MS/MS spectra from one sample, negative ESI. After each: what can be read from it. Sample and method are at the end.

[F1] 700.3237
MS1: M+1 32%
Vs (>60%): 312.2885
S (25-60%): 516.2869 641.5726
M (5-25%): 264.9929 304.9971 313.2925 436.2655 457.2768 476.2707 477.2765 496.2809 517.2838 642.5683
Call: Ion C39H45F2N5O3P-; neutral C39H46F2N5O3P, RDBE 19; structure open. Retention time: 551 s.

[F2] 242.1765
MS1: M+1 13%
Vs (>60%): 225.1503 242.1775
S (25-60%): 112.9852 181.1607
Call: Ion C13H24NO3-, likely [M-H]- of C13H25NO3; structure open. Class: Fatty Acyls. Retention time: 575 s.
Peak formulas, by exact mass: 242.1775 C13H24NO3- (precursor); 225.1503 C13H21O3- (loss of NH3); 181.1607 C12H21O- (loss of CH3NO2)
Ranked candidates for C13H25NO3 [M-H]-: 13-amino-13-oxotridecanoic acid, NC(=O)CCCCCCCCCCCC(=O)O (in silico): 18%; other: 82%

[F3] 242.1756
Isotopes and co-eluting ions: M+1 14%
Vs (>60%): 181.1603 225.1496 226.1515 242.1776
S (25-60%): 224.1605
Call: Ion C13H24NO3-, likely [M-H]- of C13H25NO3; structure open. Class: Fatty Acyls. Retention time: 581 s.
Peak formulas, by exact mass: 242.1776 C13H24NO3- (precursor); 225.1496 C13H21O3- (loss of NH3); 181.1603 C12H21O- (loss of CH3NO2)
Ranked candidates for C13H25NO3 [M-H]-: 13-amino-13-oxotridecanoic acid, NC(=O)CCCCCCCCCCCC(=O)O (in silico): 17%; other: 83%

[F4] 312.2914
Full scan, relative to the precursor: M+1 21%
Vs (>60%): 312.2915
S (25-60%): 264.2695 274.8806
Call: Ion formula C19H38NO2-; adduct and structure open. Retention time: 650 s.
Peak formulas, by exact mass: 312.2915 C19H38NO2- (precursor); 264.2695 C18H34N- (loss of CH4O2)

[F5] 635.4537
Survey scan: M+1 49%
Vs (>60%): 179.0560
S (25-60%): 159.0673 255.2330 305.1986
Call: Ion formula C37H63O8-; adduct and structure open. Retention time: 650 s.
Peak formulas, by exact mass: 255.2330 C16H31O2-; 179.0560 C6H11O6-; 159.0673 C7H11O4-

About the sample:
Organism: Asparagopsis taxiformis
MS platform: Bruker timsTOF
Run details: sampling year: 2021; time: Fall; material: gametophyte thalli; chromatography: Reversed phase; Phenomenex Kinetex C18 (50 x 2.1mm,1.7um); temp: 27
Title: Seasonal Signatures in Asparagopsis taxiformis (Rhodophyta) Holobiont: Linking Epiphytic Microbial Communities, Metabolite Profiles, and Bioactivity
